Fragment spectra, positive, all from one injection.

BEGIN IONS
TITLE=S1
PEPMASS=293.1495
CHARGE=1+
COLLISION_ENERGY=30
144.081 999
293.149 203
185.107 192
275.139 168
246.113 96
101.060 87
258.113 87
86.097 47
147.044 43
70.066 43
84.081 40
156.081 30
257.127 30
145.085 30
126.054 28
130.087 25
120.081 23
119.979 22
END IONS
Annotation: Likely formula C15H20N2O4 ([M+H]+, ion C15H21N2O4+). Elutes at 319 s.
Annotated peaks: m/z 70.066 C4H8N+ | m/z 84.081 C5H10N+ | m/z 86.097 C5H12N+ | m/z 101.060 C5H9O2+ (loss of C10H12N2O2) | m/z 144.081 C10H10N+ (loss of C5H11NO4) | m/z 147.044 C9H7O2+ (loss of C6H14N2O2) | m/z 185.107 C12H13N2+ (loss of C3H8O4) | m/z 246.113 C14H16NO3+ (loss of CH5NO) | m/z 258.113 C15H16NO3+ (loss of H2O + NH3) | m/z 275.139 C15H19N2O3+ (loss of H2O) | m/z 293.149 C15H21N2O4+ precursor
Ranked candidates for C15H20N2O4 [M+H]+: 2-[2-(1H-indol-3-yl)ethylamino]oxane-3,4,5-triol, OC1COC(NCCc2c[nH]c3ccccc23)C(O)C1O (8%) | OCC(O)C(O)C(O)C1NCCc2c1[nH]c1ccccc21 (in silico) (8%) | something else (84%)

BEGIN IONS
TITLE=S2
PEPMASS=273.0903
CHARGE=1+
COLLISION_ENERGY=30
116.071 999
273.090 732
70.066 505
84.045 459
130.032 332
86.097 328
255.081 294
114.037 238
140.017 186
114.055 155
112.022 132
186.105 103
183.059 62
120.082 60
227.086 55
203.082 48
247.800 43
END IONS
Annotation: Composition C11H17N2O4S+; not identified further. Class: Carboxylic acids and derivatives. Elutes at 322 s.
Annotated peaks: m/z 70.066 C4H8N+ | m/z 84.045 C4H6NO+ (loss of C7H11NO3S) | m/z 86.097 C5H12N+ (loss of C6H5NO4S) | m/z 112.022 C5H6NS+ (loss of C6H11NO4) | m/z 114.037 C5H8NS+ (loss of C6H9NO4) | m/z 114.055 C5H8NO2+ (loss of C6H9NO2S) | m/z 116.071 C5H10NO2+ (loss of C6H7NO2S) | m/z 120.082 C8H10N+ (loss of C3H7NO4S) | m/z 130.032 C5H8NOS+ (loss of C6H9NO3) | m/z 140.017 C6H6NOS+ (loss of C5H11NO3) | m/z 183.059 C8H11N2OS+ (loss of C3H6O3) | m/z 203.082 C11H11N2O2+ (loss of H6O2S) | m/z 255.081 C11H15N2O3S+ (loss of H2O) | m/z 273.090 C11H17N2O4S+ precursor

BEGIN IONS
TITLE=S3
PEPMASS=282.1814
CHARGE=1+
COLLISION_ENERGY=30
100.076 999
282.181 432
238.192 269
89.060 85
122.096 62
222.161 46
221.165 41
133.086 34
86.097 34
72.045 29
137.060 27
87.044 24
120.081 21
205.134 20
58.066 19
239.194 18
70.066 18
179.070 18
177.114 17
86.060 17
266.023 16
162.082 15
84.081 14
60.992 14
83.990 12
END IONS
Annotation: Composition C14H24N3O3+; not identified further. Elutes at 322 s.
Annotated peaks: m/z 100.076 C5H10NO+ (loss of C9H14N2O2) | m/z 122.096 C8H12N+ (loss of C6H12N2O3) | m/z 221.165 C13H21N2O+ (loss of CH3NO2) | m/z 222.161 C12H20N3O+ (loss of C2H4O2) | m/z 238.192 C13H24N3O+ (loss of CO2) | m/z 282.181 C14H24N3O3+ precursor

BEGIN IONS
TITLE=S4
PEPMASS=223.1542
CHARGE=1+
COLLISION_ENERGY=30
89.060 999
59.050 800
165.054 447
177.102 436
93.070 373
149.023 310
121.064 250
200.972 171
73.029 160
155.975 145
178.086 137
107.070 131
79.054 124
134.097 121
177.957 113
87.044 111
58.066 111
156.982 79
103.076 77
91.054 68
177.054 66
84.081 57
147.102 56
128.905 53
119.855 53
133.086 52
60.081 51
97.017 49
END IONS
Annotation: Likely formula C10H22O5 ([M+H]+, ion C10H23O5+). Class: Organooxygen compounds. Elutes at 325 s.
Annotated peaks: m/z 59.050 C3H7O+ (loss of C7H16O4) | m/z 73.029 C3H5O2+ (loss of C7H18O3) | m/z 79.054 C6H7+ (loss of C4H16O5) | m/z 87.044 C4H7O2+ (loss of C6H16O3) | m/z 89.060 C4H9O2+ (loss of C6H14O3) | m/z 91.054 C7H7+ (loss of C3H16O5) | m/z 93.070 C7H9+ (loss of C3H14O5) | m/z 103.076 C5H11O2+ (loss of C5H12O3) | m/z 107.070 C4H11O3+ (loss of C6H12O2) | m/z 121.064 C8H9O+ (loss of C2H14O4) | m/z 147.102 C7H15O3+ (loss of C3H8O2)
Ranked candidates for C10H22O5 [M+H]+: CC(O)COC(C)COCCOCCO (in silico) (13%) | 2-[2-[2-(2-hydroxyethoxy)ethoxy]propoxy]propan-1-ol, CC(CO)OCC(C)OCCOCCO (4%) | Tetraglyme, COCCOCCOCCOCCOC (4%) | something else (79%)

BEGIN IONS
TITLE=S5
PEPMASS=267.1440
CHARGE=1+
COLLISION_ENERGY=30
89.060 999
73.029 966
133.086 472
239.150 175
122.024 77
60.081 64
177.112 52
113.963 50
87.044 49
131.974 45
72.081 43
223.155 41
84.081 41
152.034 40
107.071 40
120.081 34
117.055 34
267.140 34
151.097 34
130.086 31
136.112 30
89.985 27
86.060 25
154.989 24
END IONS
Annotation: Likely formula C11H22O7 ([M+H]+, ion C11H23O7+). Class: Carboxylic acids and derivatives. Elutes at 327 s.
Annotated peaks: m/z 73.029 C3H5O2+ (loss of C8H18O5) | m/z 87.044 C4H7O2+ (loss of C7H16O5) | m/z 89.060 C4H9O2+ (loss of C7H14O5) | m/z 177.112 C8H17O4+ (loss of C3H6O3) | m/z 223.155 C10H23O5+ (loss of CO2)
Ranked candidates for C11H22O7 [M+H]+: O=COCCOCCOCCOCCOCCO (in silico) (22%) | something else (78%)

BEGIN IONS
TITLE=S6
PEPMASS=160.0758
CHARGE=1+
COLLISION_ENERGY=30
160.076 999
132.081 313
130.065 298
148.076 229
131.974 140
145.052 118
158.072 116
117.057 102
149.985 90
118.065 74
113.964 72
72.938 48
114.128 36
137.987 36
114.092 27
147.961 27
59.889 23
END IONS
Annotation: Composition C10H10NO+; not identified further. Class: Indoles and derivatives. Elutes at 328 s.
Annotated peaks: m/z 117.057 C8H7N+• | m/z 118.065 C8H8N+ (loss of C2H2O) | m/z 130.065 C9H8N+ (loss of CH2O) | m/z 132.081 C9H10N+ (loss of CO) | m/z 145.052 C9H7NO+•
Ranked candidates for C10H11NO2 [M+H-H2O]+: (4-methoxy-1H-indol-3-yl)methanol, COc1cccc2[nH]cc(CO)c12 (14%) | something else (86%)

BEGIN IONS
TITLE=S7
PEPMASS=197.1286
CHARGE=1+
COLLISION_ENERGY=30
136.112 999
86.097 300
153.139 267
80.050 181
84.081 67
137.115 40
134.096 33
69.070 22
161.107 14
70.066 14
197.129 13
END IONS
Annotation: Ion formula probably C10H17N2O2+. Elutes at 328 s.
Annotated peaks: m/z 80.050 C5H6N+ (loss of C5H11NO2) | m/z 84.081 C5H10N+ (loss of C5H7NO2) | m/z 86.097 C5H12N+ (loss of C5H5NO2) | m/z 136.112 C9H14N+ (loss of CH3NO2) | m/z 153.139 C9H17N2+ (loss of CO2) | m/z 197.129 C10H17N2O2+ precursor

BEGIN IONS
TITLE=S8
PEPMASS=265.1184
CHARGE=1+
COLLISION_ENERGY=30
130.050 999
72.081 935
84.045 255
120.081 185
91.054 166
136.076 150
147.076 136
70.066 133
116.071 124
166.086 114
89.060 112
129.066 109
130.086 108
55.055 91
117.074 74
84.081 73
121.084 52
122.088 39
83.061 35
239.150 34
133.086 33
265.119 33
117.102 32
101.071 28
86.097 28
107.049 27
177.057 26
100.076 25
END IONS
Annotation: C13H16N2O4, seen as [M+H]+; assigned to Phenylacetylglutamine, NC(=O)CCC(NC(=O)Cc1ccccc1)C(=O)O. Class: Carboxylic acids and derivatives. Elutes at 329 s.
Annotated peaks: m/z 55.055 C4H7+ | m/z 70.066 C4H8N+ (loss of C9H9NO4) | m/z 72.081 C4H10N+ (loss of C9H7NO4) | m/z 84.045 C4H6NO+ (loss of C9H11NO3) | m/z 84.081 C5H10N+ (loss of C8H7NO4) | m/z 89.060 C4H9O2+ (loss of C9H8N2O2) | m/z 91.054 C7H7+ benzyl/tropylium | m/z 116.071 C5H10NO2+ (loss of C8H7NO2) | m/z 120.081 C8H10N+ (loss of C5H7NO4) | m/z 129.066 C5H9N2O2+ (loss of C8H8O2) | m/z 130.050 C5H8NO3+ (*C(CCC(N)=O)C(=O)O) | m/z 130.086 C6H12NO2+ (loss of C7H5NO2) | m/z 136.076 C8H10NO+ (*NC(=O)Cc1ccccc1) | m/z 147.076 C5H11N2O3+ (*NC(CCC(N)=O)C(=O)O) | m/z 166.086 C9H12NO2+ (loss of C4H5NO2) | m/z 265.119 C13H17N2O4+ precursor
Ranked candidates for C13H16N2O4 [M+H]+: Phenylacetylglutamine, NC(=O)CCC(NC(=O)Cc1ccccc1)C(=O)O (93%) | something else (7%)

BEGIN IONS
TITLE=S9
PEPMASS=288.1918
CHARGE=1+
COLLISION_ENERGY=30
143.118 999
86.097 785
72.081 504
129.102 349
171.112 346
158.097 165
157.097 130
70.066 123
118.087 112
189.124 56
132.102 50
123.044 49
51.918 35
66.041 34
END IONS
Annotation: Likely formula C13H25N3O4 ([M+H]+, ion C13H26N3O4+). Elutes at 337 s.
Annotated peaks: m/z 70.066 C4H8N+ | m/z 72.081 C4H10N+ | m/z 86.097 C5H12N+ | m/z 118.087 C5H12NO2+ (loss of C8H14N2O2) | m/z 123.044 C7H7O2+ (loss of C6H19N3O2) | m/z 129.102 C6H13N2O+ (loss of C7H13NO3) | m/z 132.102 C6H14NO2+ (loss of C7H12N2O2) | m/z 143.118 C7H15N2O+ (loss of C6H11NO3) | m/z 157.097 C7H13N2O2+ (loss of C6H13NO2) | m/z 158.097 C11H12N+ (loss of C2H14N2O4) | m/z 171.112 C8H15N2O2+ (loss of C5H11NO2) | m/z 189.124 C8H17N2O3+ (loss of C5H9NO)
Ranked candidates for C13H25N3O4 [M+H]+: Gly-Ile-Val, CCC(C)C(NC(=O)CN)C(=O)NC(C(=O)O)C(C)C (23%) | Gly-Leu-Val, CC(C)CC(NC(=O)CN)C(=O)NC(C(=O)O)C(C)C (7%) | something else (70%)

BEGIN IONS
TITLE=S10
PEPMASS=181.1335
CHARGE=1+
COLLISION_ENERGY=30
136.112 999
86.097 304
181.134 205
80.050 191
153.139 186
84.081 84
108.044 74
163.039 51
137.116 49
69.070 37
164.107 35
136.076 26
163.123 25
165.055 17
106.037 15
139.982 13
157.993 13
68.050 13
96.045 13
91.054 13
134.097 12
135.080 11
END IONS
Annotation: Composition C10H17N2O+; not identified further. Elutes at 337 s.
Annotated peaks: m/z 80.050 C5H6N+ (loss of C5H11NO) | m/z 84.081 C5H10N+ (loss of C5H7NO) | m/z 86.097 C5H12N+ (loss of C5H5NO) | m/z 108.044 C6H6NO+ (loss of C4H11N) | m/z 136.112 C9H14N+ (loss of CH3NO) | m/z 153.139 C9H17N2+ (loss of CO) | m/z 181.134 C10H17N2O+ precursor

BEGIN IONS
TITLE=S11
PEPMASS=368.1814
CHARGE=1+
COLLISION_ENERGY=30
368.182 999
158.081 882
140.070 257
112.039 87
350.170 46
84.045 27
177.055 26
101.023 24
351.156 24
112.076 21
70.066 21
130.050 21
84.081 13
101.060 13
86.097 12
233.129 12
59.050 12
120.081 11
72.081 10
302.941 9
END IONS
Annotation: Composition C17H26N3O6+; not identified further. Elutes at 338 s.
Annotated peaks: m/z 112.039 C5H6NO2+ | m/z 140.070 C7H10NO2+ | m/z 158.081 C7H12NO3+ | m/z 350.170 C17H24N3O5+ (loss of H2O) | m/z 368.182 C17H26N3O6+ precursor

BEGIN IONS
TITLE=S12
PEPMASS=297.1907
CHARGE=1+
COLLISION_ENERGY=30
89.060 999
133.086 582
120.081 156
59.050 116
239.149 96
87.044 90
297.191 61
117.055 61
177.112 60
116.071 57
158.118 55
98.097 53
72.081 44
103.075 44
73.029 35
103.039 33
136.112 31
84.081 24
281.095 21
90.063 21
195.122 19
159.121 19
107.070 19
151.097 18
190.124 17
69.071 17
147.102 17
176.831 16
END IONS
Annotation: The ion is best explained as C13H29O7+. Elutes at 339 s.
Annotated peaks: m/z 59.050 C3H7O+ | m/z 87.044 C4H7O2+ | m/z 89.060 C4H9O2+ | m/z 103.075 C5H11O2+ (loss of C8H18O5) | m/z 117.055 C5H9O3+ (loss of C8H20O4) | m/z 177.112 C8H17O4+ (loss of C5H12O3) | m/z 239.149 C10H23O6+ (loss of C3H6O) | m/z 297.191 C13H29O7+ precursor

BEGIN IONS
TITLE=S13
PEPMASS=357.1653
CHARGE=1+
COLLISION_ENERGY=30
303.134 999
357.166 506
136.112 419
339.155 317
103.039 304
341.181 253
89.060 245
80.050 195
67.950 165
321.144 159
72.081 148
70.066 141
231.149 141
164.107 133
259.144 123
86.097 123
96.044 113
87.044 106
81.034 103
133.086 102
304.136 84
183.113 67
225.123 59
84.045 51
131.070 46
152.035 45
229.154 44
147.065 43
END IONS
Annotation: Ion formula probably C16H25N2O7+. Elutes at 339 s.
Annotated peaks: m/z 70.066 C4H8N+ | m/z 72.081 C4H10N+ | m/z 80.050 C5H6N+ | m/z 81.034 C5H5O+ | m/z 84.045 C4H6NO+ | m/z 86.097 C5H12N+ | m/z 87.044 C4H7O2+ | m/z 89.060 C4H9O2+ | m/z 96.044 C5H6NO+ | m/z 103.039 C4H7O3+ | m/z 131.070 C6H11O3+ | m/z 136.112 C9H14N+ | m/z 147.065 C6H11O4+ | m/z 152.035 C7H6NO3+ | m/z 164.107 C10H14NO+ (loss of C6H11NO6) | m/z 183.113 C9H15N2O2+ (loss of C7H10O5) | m/z 225.123 C11H17N2O3+ (loss of C5H8O4) | m/z 229.154 C11H21N2O3+ (loss of C5H4O4) | m/z 231.149 C14H19N2O+ (loss of C2H6O6) | m/z 259.144 C15H19N2O2+ (loss of CH6O5) | m/z 303.134 C16H19N2O4+ (loss of 3 H2O) | m/z 321.144 C16H21N2O5+ (loss of 2 H2O) | m/z 339.155 C16H23N2O6+ (loss of H2O) | m/z 357.166 C16H25N2O7+ precursor

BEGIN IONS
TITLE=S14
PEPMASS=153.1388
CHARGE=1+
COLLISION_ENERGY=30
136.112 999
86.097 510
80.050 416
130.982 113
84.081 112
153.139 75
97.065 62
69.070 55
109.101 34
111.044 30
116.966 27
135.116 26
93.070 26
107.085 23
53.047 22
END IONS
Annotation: Composition C9H17N2+; not identified further. May be an in-source fragment. Elutes at 340 s.
Annotated peaks: m/z 69.070 C5H9+ (loss of C4H8N2) | m/z 80.050 C5H6N+ (loss of C4H11N) | m/z 84.081 C5H10N+ (loss of C4H7N) | m/z 86.097 C5H12N+ (loss of C4H5N) | m/z 136.112 C9H14N+ (loss of NH3) | m/z 153.139 C9H17N2+ precursor

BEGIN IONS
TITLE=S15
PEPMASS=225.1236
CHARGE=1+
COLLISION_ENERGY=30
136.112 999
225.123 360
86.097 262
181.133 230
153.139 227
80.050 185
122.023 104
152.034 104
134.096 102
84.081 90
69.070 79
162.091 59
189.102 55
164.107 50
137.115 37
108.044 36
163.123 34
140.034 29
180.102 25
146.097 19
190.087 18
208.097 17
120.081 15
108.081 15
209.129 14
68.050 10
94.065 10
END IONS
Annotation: Composition C11H17N2O3+; not identified further. Elutes at 343 s.
Annotated peaks: m/z 69.070 C5H9+ (loss of C6H8N2O3) | m/z 80.050 C5H6N+ (loss of C6H11NO3) | m/z 84.081 C5H10N+ (loss of C6H7NO3) | m/z 86.097 C5H12N+ (loss of C6H5NO3) | m/z 122.023 C6H4NO2+ (loss of C5H13NO) | m/z 134.096 C9H12N+ (loss of C2H5NO3) | m/z 136.112 C9H14N+ (loss of C2H3NO3) | m/z 152.034 C7H6NO3+ (loss of C4H11N) | m/z 153.139 C9H17N2+ (loss of C2O3) | m/z 162.091 C10H12NO+ (loss of CH5NO2) | m/z 164.107 C10H14NO+ (loss of CH3NO2) | m/z 181.133 C10H17N2O+ (loss of CO2) | m/z 189.102 C11H13N2O+ (loss of 2 H2O) | m/z 225.123 C11H17N2O3+ precursor

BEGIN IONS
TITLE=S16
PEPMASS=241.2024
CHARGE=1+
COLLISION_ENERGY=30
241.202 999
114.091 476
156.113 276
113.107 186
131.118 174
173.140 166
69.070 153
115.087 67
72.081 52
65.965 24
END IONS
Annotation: Likely formula C12H24N4O ([M+H]+, ion C12H25N4O+). Class: Carboxylic acids and derivatives. Elutes at 343 s.
Annotated peaks: m/z 69.070 C5H9+ (loss of C7H16N4O) | m/z 72.081 C4H10N+ (loss of C8H15N3O) | m/z 113.107 C6H13N2+ (loss of C6H12N2O) | m/z 114.091 C6H12NO+ (loss of C6H13N3) | m/z 115.087 C5H11N2O+ (loss of C7H14N2) | m/z 131.118 C6H15N2O+ (loss of C6H10N2) | m/z 156.113 C7H14N3O+ (loss of C5H11N) | m/z 173.140 C7H17N4O+ (loss of C5H8) | m/z 241.202 C12H25N4O+ precursor
Ranked candidates for C12H24N4O [M+H]+: CC(=O)NCCCCNC(N)=NCC=C(C)C (29%) | CC(=O)NCCCCN(CC=C(C)C)C(=N)N (24%) | something else (47%)

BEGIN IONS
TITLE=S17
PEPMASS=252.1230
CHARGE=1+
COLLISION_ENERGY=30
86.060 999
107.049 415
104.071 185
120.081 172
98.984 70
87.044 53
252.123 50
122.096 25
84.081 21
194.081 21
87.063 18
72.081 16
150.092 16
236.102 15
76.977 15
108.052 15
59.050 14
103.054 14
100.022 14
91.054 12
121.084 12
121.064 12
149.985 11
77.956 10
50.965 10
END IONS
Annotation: Likely formula C13H17NO4 ([M+H]+, ion C13H18NO4+). Class: Carboxylic acids and derivatives. Elutes at 344 s.
Annotated peaks: m/z 86.060 C4H8NO+ (loss of C9H10O3) | m/z 87.044 C4H7O2+ (loss of C9H11NO2) | m/z 104.071 C4H10NO2+ (loss of C9H8O2) | m/z 107.049 C7H7O+ (loss of C6H11NO3) | m/z 120.081 C8H10N+ (loss of C5H8O4) | m/z 252.123 C13H18NO4+ precursor
Ranked candidates for C13H17NO4 [M+H]+: O=C(O)CCCNC(=O)CCc1ccc(O)cc1 (in silico) (21%) | something else (79%)

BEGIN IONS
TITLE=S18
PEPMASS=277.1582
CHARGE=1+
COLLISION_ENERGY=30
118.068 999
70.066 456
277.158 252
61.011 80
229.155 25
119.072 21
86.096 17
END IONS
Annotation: Likely formula C12H24N2O3S ([M+H]+, ion C12H25N2O3S+). Class: Carboxylic acids and derivatives. Elutes at 345 s.
Annotated peaks: m/z 61.011 C2H5S+ | m/z 70.066 C4H8N+ | m/z 118.068 C5H12NS+ (loss of C7H13NO3) | m/z 277.158 C12H25N2O3S+ precursor

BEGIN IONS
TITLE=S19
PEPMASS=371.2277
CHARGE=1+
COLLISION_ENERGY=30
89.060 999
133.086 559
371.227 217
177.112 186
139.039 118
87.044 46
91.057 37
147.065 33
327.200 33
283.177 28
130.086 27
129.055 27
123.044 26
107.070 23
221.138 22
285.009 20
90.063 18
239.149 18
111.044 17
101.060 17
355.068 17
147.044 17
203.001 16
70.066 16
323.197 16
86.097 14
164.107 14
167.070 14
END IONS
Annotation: C16H34O9, seen as [M+H]+; assigned to Octaethylene glycol, OCCOCCOCCOCCOCCOCCOCCOCCO. Class: Organooxygen compounds. Elutes at 345 s.
Annotated peaks: m/z 87.044 C4H7O2+ | m/z 89.060 C4H9O2+ (*CCOCCO) | m/z 139.039 C7H7O3+ | m/z 177.112 C8H17O4+ (*CCOCCOCCOCCO) | m/z 371.227 C16H35O9+ precursor
Ranked candidates for C16H34O9 [M+H]+: Octaethylene glycol, OCCOCCOCCOCCOCCOCCOCCOCCO (90%) | something else (10%)

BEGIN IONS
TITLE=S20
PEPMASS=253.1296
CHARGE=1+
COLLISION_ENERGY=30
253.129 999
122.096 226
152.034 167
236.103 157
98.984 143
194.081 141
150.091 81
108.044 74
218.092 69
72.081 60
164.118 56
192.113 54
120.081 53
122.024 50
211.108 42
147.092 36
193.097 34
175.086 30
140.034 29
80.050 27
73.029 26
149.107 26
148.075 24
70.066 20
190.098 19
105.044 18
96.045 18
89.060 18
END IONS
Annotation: Likely formula C11H16N4O3 ([M+H]+, ion C11H17N4O3+). Elutes at 349 s.
Annotated peaks: m/z 70.066 C4H8N+ (loss of C7H9N3O3) | m/z 72.081 C4H10N+ (loss of C7H7N3O3) | m/z 73.029 C3H5O2+ (loss of C8H12N4O) | m/z 80.050 C5H6N+ (loss of C6H11N3O3) | m/z 96.045 C5H6NO+ (loss of C6H11N3O2) | m/z 105.044 C6H5N2+ (loss of C5H12N2O3) | m/z 108.044 C6H6NO+ (loss of C5H11N3O2) | m/z 120.081 C8H10N+ (loss of C3H7N3O3) | m/z 122.024 C6H4NO2+ (loss of C5H13N3O) | m/z 122.096 C8H12N+ (loss of C3H5N3O3) | m/z 140.034 C6H6NO3+ (loss of C5H11N3) | m/z 147.092 C9H11N2+ (loss of C2H6N2O3) | m/z 148.075 C9H10NO+ (loss of C2H7N3O2) | m/z 149.107 C9H13N2+ (loss of C2H4N2O3) | m/z 150.091 C9H12NO+ (loss of C2H5N3O2) | m/z 152.034 C7H6NO3+ (loss of C4H11N3) | m/z 164.118 C9H14N3+ (loss of C2H3NO3) | m/z 175.086 C10H11N2O+ (loss of CH6N2O2) | m/z 190.098 C10H12N3O+ (loss of CH5NO2) | m/z 192.113 C10H14N3O+ (loss of CH3NO2) | m/z 193.097 C10H13N2O2+ (loss of CH4N2O) | m/z 194.081 C10H12NO3+ (loss of CH5N3) | m/z 211.108 C10H15N2O3+ (loss of CH2N2) | m/z 218.092 C11H12N3O2+ (loss of H2O + NH3) | m/z 236.103 C11H14N3O3+ (loss of NH3) | m/z 253.129 C11H17N4O3+ precursor

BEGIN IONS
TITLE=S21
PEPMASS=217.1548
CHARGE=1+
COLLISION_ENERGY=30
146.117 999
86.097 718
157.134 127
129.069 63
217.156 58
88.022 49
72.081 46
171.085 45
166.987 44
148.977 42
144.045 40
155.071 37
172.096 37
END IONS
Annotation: Likely formula C10H20N2O3 ([M+H]+, ion C10H21N2O3+). Class: Carboxylic acids and derivatives. Elutes at 351 s.
Annotated peaks: m/z 72.081 C4H10N+ (loss of C6H11NO3) | m/z 86.097 C5H12N+ (loss of C5H9NO3) | m/z 146.117 C7H16NO2+ (loss of C3H5NO) | m/z 157.134 C8H17N2O+ (loss of C2H4O2) | m/z 217.156 C10H21N2O3+ precursor

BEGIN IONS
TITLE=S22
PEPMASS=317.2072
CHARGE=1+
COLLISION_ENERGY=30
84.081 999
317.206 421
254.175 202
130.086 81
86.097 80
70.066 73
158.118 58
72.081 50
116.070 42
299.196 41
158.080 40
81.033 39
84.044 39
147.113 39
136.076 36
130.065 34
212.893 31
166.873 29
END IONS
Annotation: Likely formula C15H28N2O5 ([M+H]+, ion C15H29N2O5+). Class: Carboxylic acids and derivatives. Elutes at 351 s.
Annotated peaks: m/z 70.066 C4H8N+ | m/z 72.081 C4H10N+ | m/z 84.081 C5H10N+ | m/z 86.097 C5H12N+ | m/z 116.070 C5H10NO2+ | m/z 130.086 C6H12NO2+ (loss of C9H17NO3) | m/z 158.118 C8H16NO2+ (loss of C7H13NO3) | m/z 254.175 C14H24NO3+ (loss of CH5NO2) | m/z 299.196 C15H27N2O4+ (loss of H2O) | m/z 317.206 C15H29N2O5+ precursor
Ranked candidates for C15H28N2O5 [M+H]+: 9-[[(5S)-5-amino-5-carboxypentyl]amino]-9-oxononanoic acid, NC(CCCCNC(=O)CCCCCCCC(=O)O)C(=O)O (30%) | 9-[[(1S)-5-amino-1-carboxypentyl]amino]-9-oxononanoic acid, NCCCCC(NC(=O)CCCCCCCC(=O)O)C(=O)O (in silico) (9%) | something else (61%)

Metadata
MS platform: Thermo Scientific Q Exactive Plus
